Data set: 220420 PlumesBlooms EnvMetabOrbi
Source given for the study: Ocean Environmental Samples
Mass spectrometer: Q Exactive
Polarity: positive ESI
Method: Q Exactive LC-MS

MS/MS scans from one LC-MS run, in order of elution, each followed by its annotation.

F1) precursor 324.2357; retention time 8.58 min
135.0805[100] [C9H11O+];
279.1781[35] [C17H27OS+ (C2H7N lost)];
133.0649[31] [C9H9O+];
105.0700[13] [C8H9+];
151.0755[13]
-> Ion formula probably C19H34NOS+. Confidence 0.53.

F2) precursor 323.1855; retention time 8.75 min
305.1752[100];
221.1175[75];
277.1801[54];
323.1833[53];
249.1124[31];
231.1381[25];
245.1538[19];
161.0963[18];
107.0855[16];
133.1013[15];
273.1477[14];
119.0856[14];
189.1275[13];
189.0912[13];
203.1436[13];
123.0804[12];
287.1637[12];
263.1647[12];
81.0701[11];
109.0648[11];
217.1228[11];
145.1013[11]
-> Unassigned.

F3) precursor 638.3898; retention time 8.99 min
311.1856[100] [C17H27O5+];
293.1750[81] [C17H25O4+];
275.1645[70] [C17H23O3+];
328.2122[32] [C17H30NO5+];
229.1590[27] [C16H21O+];
247.1696[20] [C16H23O2+];
257.1538[16] [C17H21O2+];
149.0963[14] [C10H13O+];
184.0735[9];
510.3436[8] [C28H48NO7+];
104.1071[8];
191.1068[6] [C12H15O2+];
201.1640[6] [C15H21+];
219.1019[6] [C13H15O3+];
265.1801[5] [C16H25O3+];
231.1744[4] [C16H23O+];
215.1433[4];
107.0856[3];
249.1857[3]
-> Ion formula C34H56NO10+; adduct and structure open. Confidence 0.91.

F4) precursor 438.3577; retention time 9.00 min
438.3586[100] [C26H48NO4+ (precursor)];
264.2689[97] [C18H34N+];
420.3475[49] [C26H46NO3+ (H2O lost)];
84.0810[18] [C5H10N+];
403.2112[13];
95.0856[11] [C7H11+];
81.0700[9] [C6H9+];
107.0855[9] [C8H11+];
93.0699[9] [C7H9+];
109.0649[9] [C7H9O+];
109.1013[9] [C8H13+];
389.2003[8];
371.1857[8];
133.1012[8] [C10H13+];
97.0649[7] [C6H9O+];
119.0857[7] [C9H11+];
145.1013[7] [C11H13+];
79.0544[7] [C6H7+];
175.1123[7] [C12H15O+];
95.0491[7] [C6H7O+];
121.1012[7] [C9H13+];
161.0965[7] [C11H13O+]
-> Ion formula C26H48NO4+; adduct and structure open. Confidence 0.99.

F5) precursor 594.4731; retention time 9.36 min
152.1436[100] [C10H18N+];
594.4738[79] [C35H64NO6+ (precursor)];
224.2012[74] [C14H26NO+];
576.4628[55] [C35H62NO5+ (H2O lost)];
558.4524[16] [C35H60NO4+ (2 H2O lost)];
250.2169[12] [C16H28NO+];
83.0494[11] [C5H7O+];
140.1436[6] [C9H18N+];
252.1961[6] [C15H26NO2+];
81.0702[6] [C6H9+];
95.0856[5] [C7H11+];
93.0701[5] [C7H9+];
121.1014[4] [C9H13+];
107.0856[4] [C8H11+];
105.0698[4];
101.0600[4];
206.1901[4];
119.0855[4];
109.1011[4];
133.1014[3];
79.0545[3];
121.0650[3]
-> Ion formula C35H64NO6+; adduct and structure open. Confidence 0.98.

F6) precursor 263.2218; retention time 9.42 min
89.0598[100];
151.0966[30] [C6H15O4+];
133.0860[21];
207.1016[8];
189.0909[4];
245.1543[4];
107.0704[4] [C4H11O3+];
203.1066[4];
231.1022[4];
203.1427[3];
231.1377[3];
161.0964[3];
119.0857[3];
235.1694[3]
-> Likely formula C14H30O4 ([M+H]+, ion C14H31O4+). Likely class: Organooxygen compounds. Confidence 0.95.
Candidates for C14H30O4 [M+H]+, with the chance of each: 14% 2-[2-(2-octoxyethoxy)ethoxy]ethanol, CCCCCCCCOCCOCCOCCO; 86% other

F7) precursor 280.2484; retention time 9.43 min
89.0598[100];
151.0966[69] [C6H15O4+];
263.2220[41] [C14H31O4+ (NH3 lost)];
133.0860[32];
263.1642[5];
201.1848[4] [C12H25O2+ (C2H9NO2 lost)];
107.0704[4] [C4H11O3+]
-> Likely formula C14H30O4 ([M+NH4]+, ion C14H34NO4+). Likely class: Organooxygen compounds. Confidence 0.98.
Candidates for C14H30O4 [M+NH4]+, with the chance of each: 43% 2-[2-(2-octoxyethoxy)ethoxy]ethanol, CCCCCCCCOCCOCCOCCO; 57% other

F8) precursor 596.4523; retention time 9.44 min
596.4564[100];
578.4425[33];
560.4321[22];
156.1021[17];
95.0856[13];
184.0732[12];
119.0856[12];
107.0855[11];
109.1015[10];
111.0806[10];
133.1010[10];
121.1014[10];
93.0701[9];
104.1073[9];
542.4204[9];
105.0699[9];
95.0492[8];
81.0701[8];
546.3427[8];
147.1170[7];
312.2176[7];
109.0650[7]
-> Not annotated.

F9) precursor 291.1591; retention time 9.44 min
245.1538[100] [C16H21O2+ (CH2O2 lost)];
273.1488[63] [C17H21O3+ (H2O lost)];
291.1595[29] [C17H23O4+ (precursor)];
161.0962[8] [C11H13O+];
231.1382[7] [C15H19O2+ (C2H4O2 lost)];
189.0912[6] [C12H13O2+];
217.1588[6] [C15H21O+ (C2H2O3 lost)];
273.1834[5];
189.1274[5] [C13H17O+];
235.0965[4] [C13H15O4+ (C4H8 lost)];
175.1118[4] [C12H15O+];
149.0963[4] [C10H13O+];
203.1431[4] [C14H19O+ (C3H4O3 lost)];
133.1012[3] [C10H13+];
207.1018[3] [C12H15O3+ (C5H8O lost)];
145.1013[3] [C11H13+]
-> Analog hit: Terrecyclic Acid | C=C1C(=O)CC2C3CCC(C(=O)O)C12CC3(C)C | [M+H]+ | delta +42.0106 | +C2H2O. (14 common, 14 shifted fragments) That gives C17H22O4 ([M+H]+). Probably an acetyl group added; the site is not known. The formula is firmer than the structure.

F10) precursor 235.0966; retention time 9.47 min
207.1018[100] [C12H15O3+ (CO lost)];
161.0599[55] [C10H9O2+ (C3H6O2 lost)];
175.1120[22];
217.1226[22];
161.0963[21] [C11H13O+ (C2H2O3 lost)];
235.0983[19] [C13H15O4+ (precursor)];
179.1068[19] [C11H15O2+ (C2O2 lost)];
133.1013[18] [C10H13+];
189.1275[15];
203.1069[13];
179.0706[13] [C10H11O3+ (C3H4O lost)];
151.0755[12] [C9H11O2+ (C4H4O2 lost)];
189.0913[11] [C12H13O2+ (CH2O2 lost)];
193.0861[11] [C11H13O3+ (C2H2O lost)];
119.0858[10] [C9H11+];
93.0701[10] [C7H9+];
105.0701[9] [C8H9+];
157.1015[9] [C12H13+ (CH2O4 lost)];
107.0858[8] [C8H11+];
147.0806[8] [C10H11O+ (C3H4O3 lost)];
147.1170[7] [C11H15+ (C2O4 lost)];
175.0757[7] [C11H11O2+ (C2H4O2 lost)]
-> Ion formula C13H15O4+; adduct and structure open. Confidence 1.00.

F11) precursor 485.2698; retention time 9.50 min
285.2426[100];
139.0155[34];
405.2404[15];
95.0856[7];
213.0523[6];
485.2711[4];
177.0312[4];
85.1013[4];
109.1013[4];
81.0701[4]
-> Not annotated.

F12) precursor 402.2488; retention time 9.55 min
353.1969[100] [C19H29O6+ (CH7NO lost)];
321.1700[85] [C18H25O5+ (C2H11NO2 lost)];
293.1753[51] [C17H25O4+];
275.1642[30] [C17H23O3+];
237.1117[20];
277.1804[20] [C17H25O3+];
265.1439[18];
261.1484[18];
121.1014[14] [C9H13+];
307.1918[14];
93.0701[14] [C7H9+];
107.0856[13] [C8H11+];
95.0858[13] [C7H11+];
109.1013[13] [C8H13+];
133.1013[12] [C10H13+];
161.0962[12] [C11H13O+];
115.0391[12] [C5H7O3+];
251.0909[12];
299.2776[12];
221.1165[11] [C13H17O3+];
147.1170[11] [C11H15+];
219.1014[11] [C13H15O3+]
-> Likely formula C20H32O7 ([M+NH4]+, ion C20H36NO7+). Confidence 0.97.

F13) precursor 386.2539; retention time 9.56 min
101.0599[100] [C5H9O2+];
129.0547[91] [C6H9O3+];
319.1906[78] [C19H27O4+ (CH9NO2 lost)];
95.0856[62] [C7H11+];
277.1439[61];
107.0856[57] [C8H11+];
93.0700[55] [C7H9+];
85.0651[54] [C5H9O+];
337.1647[54];
121.1012[54] [C9H13+];
81.0702[53] [C6H9+];
207.1015[51] [C12H15O3+];
145.1013[50] [C11H13+];
119.0856[50] [C9H11+];
109.1014[49] [C8H13+];
269.1548[48] [C18H21O2+];
239.1278[47] [C13H19O4+];
133.1015[46] [C10H13+];
287.1643[45] [C18H23O3+ (C2H13NO3 lost)];
123.0806[39] [C8H11O+];
117.0700[38] [C9H9+];
105.0701[36] [C8H9+]
-> Likely formula C20H32O6 ([M+NH4]+, ion C20H36NO6+). Confidence 0.99.

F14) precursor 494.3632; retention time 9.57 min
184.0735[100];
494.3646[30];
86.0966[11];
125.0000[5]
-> Not annotated.

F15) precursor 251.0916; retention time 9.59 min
209.0811[100] [C11H13O4+ (C2H2O lost)];
181.0861[84] [C10H13O3+ (C3H2O2 lost)];
135.0806[41] [C9H11O+];
251.0918[30] [C13H15O5+ (precursor)];
173.1327[30];
163.0756[28] [C10H11O2+ (C3H4O3 lost)];
219.1383[26];
107.0856[25] [C8H11+];
233.1540[20];
223.0967[19] [C12H15O4+ (CO lost)];
149.0962[19] [C10H13O+];
121.0649[19] [C8H9O+];
145.1014[18] [C11H13+];
197.0811[18] [C10H13O4+ (C3H2O lost)];
109.1014[18];
191.1434[17];
131.0858[17] [C10H11+];
191.0707[17] [C11H11O3+ (C2H4O2 lost)];
177.0913[17] [C11H13O2+ (C2H2O3 lost)];
121.1014[16] [C9H13+];
191.1065[16];
95.0858[15] [C7H11+]
-> Ion formula C13H15O5+; adduct and structure open. Confidence 0.99.

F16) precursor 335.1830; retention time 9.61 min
335.1837[100] [C17H28NaO5+ (precursor)];
317.1733[18] [C17H26NaO4+ (H2O lost)];
317.2118[12];
163.0757[7] [C10H11O2+];
107.0856[6] [C8H11+];
81.0702[6] [C6H9+];
109.1013[5] [C8H13+];
95.0856[5] [C7H11+];
93.0700[5] [C7H9+];
121.1013[5] [C9H13+];
119.0857[5] [C9H11+];
175.1121[5] [C12H15O+];
133.1014[4] [C10H13+];
145.1013[4] [C11H13+];
149.0962[4] [C10H13O+];
159.1169[4] [C12H15+];
135.1170[4] [C10H15+];
299.2008[4];
303.1597[4];
105.0700[4] [C8H9+];
83.0494[4] [C5H7O+];
171.1169[4] [C13H15+]
-> Ion formula C17H28NaO5+; adduct and structure open. This ion alone may not settle the call. Confidence 0.98.

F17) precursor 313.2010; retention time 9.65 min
155.0704[100] [C8H11O3+];
115.0391[59] [C5H7O3+];
81.0337[54] [C5H5O+];
137.0962[26] [C9H13O+];
141.0547[18] [C7H9O3+];
179.1068[16] [C11H15O2+];
211.1331[16] [C12H19O3+];
123.0441[14] [C7H7O2+];
207.1018[13];
263.1644[11] [C16H23O3+ (CH6O2 lost)];
295.1913[7] [C17H27O4+ (H2O lost)];
87.0442[7] [C4H7O2+];
221.1537[6] [C14H21O2+ (C3H8O3 lost)];
239.1279[6] [C13H19O4+ (C4H10O lost)];
164.0425[5];
313.2052[5];
163.0391[4];
95.0492[4];
197.1172[4];
161.0962[3];
169.1225[3]
-> Ion formula probably C17H29O5+. Confidence 0.82.

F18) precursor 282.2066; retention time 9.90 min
237.1489[100] [C14H21O3+ (C2H7N lost)];
181.1225[63] [C11H17O2+];
209.1539[34] [C13H21O2+ (C3H7NO lost)];
265.1802[32] [C16H25O3+ (NH3 lost)];
219.1381[8] [C14H19O2+ (C2H9NO lost)];
208.1051[8];
191.1070[8];
153.0913[8] [C9H13O2+];
244.1699[6];
282.2079[5] [C16H28NO3+ (precursor)];
173.1329[4];
95.0856[4];
226.1157[4];
209.1211[3];
119.0856[3];
159.1175[3];
250.1523[3];
107.0858[3];
264.1697[3];
233.1537[3];
81.0710[3]
-> Ion formula C16H28NO3+; adduct and structure open. Confidence 0.98.

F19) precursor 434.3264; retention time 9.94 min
112.1122[100] [C7H14N+];
434.3270[64] [C26H44NO4+ (precursor)];
416.3163[24] [C26H42NO3+ (H2O lost)];
398.3060[3]
-> Ion formula C26H44NO4+; adduct and structure open. Likely class: Steroids and steroid derivatives. Confidence 1.00.

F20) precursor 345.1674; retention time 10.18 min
289.1049[100] [C14H18NaO5+ (C4H8 lost)];
166.0945[73];
165.0912[57] [C10H13O2+];
226.1157[36];
345.1681[27] [C18H26NaO5+ (precursor)];
282.2148[21];
225.1121[17] [C12H17O4+];
310.2096[13];
115.0391[11] [C5H7O3+];
254.1472[10];
194.1258[7];
222.1208[7];
212.1000[6];
180.1100[5];
194.0895[5];
193.1223[4] [C12H17O2+];
250.1884[4];
116.0424[4];
138.0996[4];
137.0962[4];
109.1013[4];
179.1068[4]
-> Ion formula C18H26NaO5+; adduct and structure open. This ion alone may not settle the call. Confidence 0.98.

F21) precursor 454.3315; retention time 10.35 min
107.0856[100] [C8H11+];
119.0857[92] [C9H11+];
95.0857[84] [C7H11+];
121.1012[83] [C9H13+];
133.1013[79] [C10H13+];
93.0700[77] [C7H9+];
147.0807[76] [C10H11O+];
109.1012[76] [C8H13+];
187.1481[69] [C14H19+];
81.0701[67] [C6H9+];
131.0855[63] [C10H11+];
454.3302[61] [C29H44NO3+ (precursor)];
147.1170[61] [C11H15+];
145.1015[59] [C11H13+];
436.3252[58];
105.0699[57] [C8H9+];
159.1168[57] [C12H15+];
121.0651[53] [C8H9O+];
135.1167[51] [C10H15+];
159.0806[48] [C11H11O+];
137.0963[46] [C9H13O+];
173.1330[46] [C13H17+]
-> Ion formula C29H44NO3+; adduct and structure open. Confidence 0.99.

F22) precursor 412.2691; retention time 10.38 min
265.1801[100] [C16H25O3+];
237.1124[72] [C13H17O4+];
167.1069[21] [C10H15O2+];
191.1068[18] [C12H15O2+];
293.1750[16] [C17H25O4+];
195.1018[14] [C11H15O3+];
209.1173[13] [C12H17O3+];
219.1019[13] [C13H15O3+];
377.2320[11] [C22H33O5+ (H2O + NH3 lost)];
102.0915[6];
181.0499[6] [C9H9O4+];
247.1695[5] [C16H23O2+];
107.0857[5] [C8H11+];
163.1118[5] [C11H15O+];
275.1644[4];
165.0915[4] [C10H13O2+];
95.0856[4] [C7H11+];
172.1334[4];
151.0392[4];
127.0757[4];
109.1013[4];
149.0962[4]
-> Ion formula C22H38NO6+; adduct and structure open. Confidence 0.98.

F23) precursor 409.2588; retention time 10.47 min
237.1123[100] [C13H17O4+];
209.1173[63] [C12H17O3+];
293.1748[24] [C17H25O4+];
181.0496[10] [C9H9O4+];
191.1067[8] [C12H15O2+];
153.0547[6] [C8H9O3+];
219.1017[5] [C13H15O3+];
265.1801[3]
-> Ion formula probably C23H37O6+. Confidence 0.85.

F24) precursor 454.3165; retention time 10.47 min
237.1124[100] [C13H17O4+];
293.1749[58] [C17H25O4+];
209.1174[41] [C12H17O3+];
209.1534[26] [C13H21O2+];
409.2590[25] [C23H37O6+ (C2H7N lost)];
153.0911[14] [C9H13O2+];
109.1014[7] [C8H13+];
181.0498[7] [C9H9O4+];
307.1170[7];
95.0856[5] [C7H11+];
81.0701[5] [C6H9+];
191.1070[5] [C12H15O2+];
119.0859[5] [C9H11+];
121.1012[5] [C9H13+];
107.0856[5] [C8H11+];
93.0700[4] [C7H9+];
353.1969[4] [C19H29O6+];
413.0920[4];
265.1805[4];
111.0806[4];
89.0598[3];
125.0960[3]
-> Likely formula C25H40O6 ([M+NH4]+, ion C25H44NO6+). Confidence 0.93.

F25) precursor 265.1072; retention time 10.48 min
223.0967[100] [C12H15O4+ (C2H2O lost)];
233.0810[83] [C13H13O4+ (CH4O lost)];
85.0650[35] [C5H9O+];
205.0861[33] [C12H13O3+ (C2H4O2 lost)];
265.1067[28] [C14H17O5+ (precursor)];
247.1699[21];
149.0964[11] [C10H13O+];
181.0497[10] [C9H9O4+ (C5H8O lost)];
163.1120[9] [C11H15O+];
251.0916[8] [C13H15O5+ (CH2 lost)];
95.0855[8] [C7H11+];
177.0910[8] [C11H13O2+ (C3H4O3 lost)];
107.0860[7] [C8H11+];
121.1010[7] [C9H13+];
209.1171[7] [C12H17O3+ (C2O2 lost)];
181.1220[6] [C11H17O2+ (C3O3 lost)];
219.1378[6];
247.2062[6];
135.1174[6] [C10H15+];
81.0700[6] [C6H9+];
109.0649[6] [C7H9O+];
119.0857[5] [C9H11+]
-> Ion formula C14H17O5+; adduct and structure open. Confidence 0.98.
